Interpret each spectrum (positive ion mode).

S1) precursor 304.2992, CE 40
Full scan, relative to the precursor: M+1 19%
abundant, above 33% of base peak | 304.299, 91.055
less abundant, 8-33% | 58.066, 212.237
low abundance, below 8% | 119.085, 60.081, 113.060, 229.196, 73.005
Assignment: [M]+ of C21H38N: Benzododecinium, CCCCCCCCCCCC[N+](C)(C)Cc1ccccc1, or an isomer much like it. Likely class: Benzene and substituted derivatives. Confidence 0.97. RT = 213 s.
Chance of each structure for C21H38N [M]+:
  Benzododecinium, CCCCCCCCCCCC[N+](C)(C)Cc1ccccc1 (97%)
  none of these (3%)
Peak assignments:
  304.299 C21H38N+ precursor
  212.237 C14H30N+ (loss of C7H8)
  91.055 C7H7+
  58.066 C3H8N+

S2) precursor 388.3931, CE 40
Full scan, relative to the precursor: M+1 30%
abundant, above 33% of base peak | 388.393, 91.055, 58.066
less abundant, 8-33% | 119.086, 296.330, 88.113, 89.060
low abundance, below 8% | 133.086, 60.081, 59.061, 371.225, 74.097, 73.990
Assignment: Composition C27H50N+; not identified further. Likely class: Benzene and substituted derivatives. Confidence 1.00. RT = 216 s.
Peak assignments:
  388.393 C27H50N+ precursor
  296.330 C20H42N+ (loss of C7H8)
  119.086 C9H11+
  91.055 C7H7+
  88.113 C5H14N+
  74.097 C4H12N+
  60.081 C3H10N+
  58.066 C3H8N+

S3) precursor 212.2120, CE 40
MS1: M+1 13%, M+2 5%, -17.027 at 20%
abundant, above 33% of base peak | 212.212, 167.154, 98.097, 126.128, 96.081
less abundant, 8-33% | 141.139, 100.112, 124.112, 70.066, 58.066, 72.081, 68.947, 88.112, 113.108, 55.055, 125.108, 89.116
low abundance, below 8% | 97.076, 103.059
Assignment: Composition C12H26N3+; not identified further. Another ion of the same compound would help confirm this. Confidence 0.98. RT = 221 s.
Peak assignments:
  212.212 C12H26N3+ precursor
  167.154 C10H19N2+ (loss of C2H7N)
  141.139 C8H17N2+ (loss of C4H9N)
  126.128 C8H16N+ (loss of C4H10N2)
  125.108 C7H13N2+ (loss of C5H13N)
  124.112 C8H14N+ (loss of C4H12N2)
  113.108 C6H13N2+ (loss of C6H13N)
  100.112 C6H14N+
  98.097 C6H12N+
  97.076 C5H9N2+
  96.081 C6H10N+
  88.112 C5H14N+
  72.081 C4H10N+
  70.066 C4H8N+
  58.066 C3H8N+
  55.055 C4H7+

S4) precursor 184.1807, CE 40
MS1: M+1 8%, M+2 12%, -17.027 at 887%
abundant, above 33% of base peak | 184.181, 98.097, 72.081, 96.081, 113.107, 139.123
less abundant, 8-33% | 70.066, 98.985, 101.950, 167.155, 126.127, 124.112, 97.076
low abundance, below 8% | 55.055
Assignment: Composition C10H22N3+; not identified further. Confidence 0.99. RT = 217 s.
Chance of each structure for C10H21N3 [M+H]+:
  N'-(3,4,5,6-tetrahydro-2H-azepin-7-yl)butane-1,4-diamine, NCCCCNC1=NCCCCC1 (21%)
  none of these (79%)
Peak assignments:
  184.181 C10H22N3+ precursor
  167.155 C10H19N2+ (loss of NH3)
  139.123 C8H15N2+ (loss of C2H7N)
  126.127 C8H16N+ (loss of C2H6N2)
  124.112 C8H14N+ (loss of C2H8N2)
  113.107 C6H13N2+ (loss of C4H9N)
  98.097 C6H12N+ (loss of C4H10N2)
  97.076 C5H9N2+ (loss of C5H13N)
  96.081 C6H10N+ (loss of C4H12N2)
  72.081 C4H10N+
  70.066 C4H8N+
  55.055 C4H7+

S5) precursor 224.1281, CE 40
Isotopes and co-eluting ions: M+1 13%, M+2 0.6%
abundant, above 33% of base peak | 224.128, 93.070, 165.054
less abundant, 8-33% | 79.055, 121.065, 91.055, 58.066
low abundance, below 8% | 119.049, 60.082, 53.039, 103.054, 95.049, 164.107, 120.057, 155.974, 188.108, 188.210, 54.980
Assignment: Composition C12H18NO3+; not identified further. Confidence 1.00. RT = 225 s.
Chance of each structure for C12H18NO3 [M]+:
  tyrosine betaine, C[N+](C)(C)C(Cc1ccc(O)cc1)C(=O)O (10%)
  C[N+](C)(C)CC(OC(=O)O)c1ccccc1 (in silico) (5%)
  none of these (85%)
Peak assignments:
  224.128 C12H18NO3+ precursor
  165.054 C9H9O3+ (loss of C3H9N)
  121.065 C8H9O+
  119.049 C8H7O+
  103.054 C8H7+
  93.070 C7H9+
  91.055 C7H7+
  79.055 C6H7+
  60.082 C3H10N+
  58.066 C3H8N+
  53.039 C4H5+

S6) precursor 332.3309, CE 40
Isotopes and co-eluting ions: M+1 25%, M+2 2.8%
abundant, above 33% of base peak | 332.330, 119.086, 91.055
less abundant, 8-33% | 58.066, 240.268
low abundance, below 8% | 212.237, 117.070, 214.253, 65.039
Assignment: Tentative composition C23H42N+. Confidence 0.79. RT = 222 s.
Chance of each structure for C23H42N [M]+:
  dodecyl-[(4-ethylphenyl)methyl]-dimethylazanium, CCCCCCCCCCCC[N+](C)(C)Cc1ccc(CC)cc1 (27%)
  Benzyl-dimethyl-tetradecylammonium, CCCCCCCCCCCCCC[N+](C)(C)Cc1ccccc1 (8%)
  dodecyl-dimethyl-(1-phenylpropan-2-yl)azanium, CCCCCCCCCCCC[N+](C)(C)C(C)Cc1ccccc1 (6%)
  none of these (59%)
Peak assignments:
  332.330 C23H42N+ precursor
  240.268 C16H34N+ (loss of C7H8)
  212.237 C14H30N+
  119.086 C9H11+
  117.070 C9H9+
  91.055 C7H7+
  58.066 C3H8N+

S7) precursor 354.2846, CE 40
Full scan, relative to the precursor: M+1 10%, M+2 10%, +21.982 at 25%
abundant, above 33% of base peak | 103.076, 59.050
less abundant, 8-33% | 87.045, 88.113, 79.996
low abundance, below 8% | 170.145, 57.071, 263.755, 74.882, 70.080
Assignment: Likely formula C17H36O6 ([M+NH4]+, ion C17H40NO6+). Likely class: Organooxygen compounds. Confidence 0.92. RT = 217 s.
Chance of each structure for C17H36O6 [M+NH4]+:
  CCCCOCCOCCOCOCCOCCOCCCC (28%)
  none of these (72%)
Peak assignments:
  103.076 C5H11O2+
  87.045 C4H7O2+
  59.050 C3H7O+
  57.071 C4H9+

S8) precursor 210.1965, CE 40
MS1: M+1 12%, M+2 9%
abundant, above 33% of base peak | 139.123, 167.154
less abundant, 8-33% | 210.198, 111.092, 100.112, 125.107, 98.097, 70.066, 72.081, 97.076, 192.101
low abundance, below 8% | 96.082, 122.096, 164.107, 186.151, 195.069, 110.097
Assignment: Composition C12H24N3+; not identified further. Confidence 0.98. RT = 222 s.
Peak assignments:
  210.198 C12H24N3+ precursor
  167.154 C10H19N2+ (loss of C2H5N)
  139.123 C8H15N2+ (loss of C4H9N)
  125.107 C7H13N2+ (loss of C5H11N)
  122.096 C8H12N+ (loss of C4H12N2)
  111.092 C6H11N2+ (loss of C6H13N)
  110.097 C7H12N+
  100.112 C6H14N+
  98.097 C6H12N+
  97.076 C5H9N2+
  96.082 C6H10N+
  72.081 C4H10N+
  70.066 C4H8N+

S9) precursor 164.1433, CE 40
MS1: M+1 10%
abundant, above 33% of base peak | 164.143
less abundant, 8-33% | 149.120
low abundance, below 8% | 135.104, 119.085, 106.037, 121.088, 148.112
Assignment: Likely formula C11H17N ([M+H]+, ion C11H18N+). Confidence 0.93. RT = 212 s.
Peak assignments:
  164.143 C11H18N+ precursor
  149.120 C10H15N+•
  148.112 C10H14N+ (loss of CH4)
  135.104 C9H13N+•
  121.088 C8H11N+•
  119.085 C9H11+ (loss of C2H7N)

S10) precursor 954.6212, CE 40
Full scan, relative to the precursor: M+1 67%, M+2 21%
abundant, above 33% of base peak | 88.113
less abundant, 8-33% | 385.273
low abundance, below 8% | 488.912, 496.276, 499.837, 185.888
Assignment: Not annotated. RT = 213 s

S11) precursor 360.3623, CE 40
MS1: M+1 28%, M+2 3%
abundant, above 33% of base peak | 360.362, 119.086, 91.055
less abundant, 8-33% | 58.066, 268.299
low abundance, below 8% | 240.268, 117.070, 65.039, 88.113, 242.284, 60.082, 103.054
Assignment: Likely formula C25H46N ([M]+, ion C25H46N+). Likely class: Benzene and substituted derivatives. Confidence 0.97. RT = 226 s.
Chance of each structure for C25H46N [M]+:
  (4-ethylphenyl)methyl-dimethyl-tetradecylazanium, CCCCCCCCCCCCCC[N+](C)(C)Cc1ccc(CC)cc1 (49%)
  Cetalkonium, CCCCCCCCCCCCCCCC[N+](C)(C)Cc1ccccc1 (13%)
  none of these (38%)
Peak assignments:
  360.362 C25H46N+ precursor
  268.299 C18H38N+ (loss of C7H8)
  240.268 C16H34N+
  119.086 C9H11+
  117.070 C9H9+
  91.055 C7H7+
  58.066 C3H8N+

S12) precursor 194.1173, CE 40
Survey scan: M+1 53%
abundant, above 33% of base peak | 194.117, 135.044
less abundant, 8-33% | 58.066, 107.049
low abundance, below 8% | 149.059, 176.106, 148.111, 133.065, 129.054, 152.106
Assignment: No confident match or formula. RT = 214 s

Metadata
Organism or sample type: Mus musculus
Mass spectrometer: Thermo Q Exactive Plus Orbitrap
This injection: genotype: Fgf21 floxed control (wild type); treatment: sham surgery (control); material: heart; method: positive ion mode, reversed phase C18; time: 3 days post-surgery; timepoint: 3 Days
Study: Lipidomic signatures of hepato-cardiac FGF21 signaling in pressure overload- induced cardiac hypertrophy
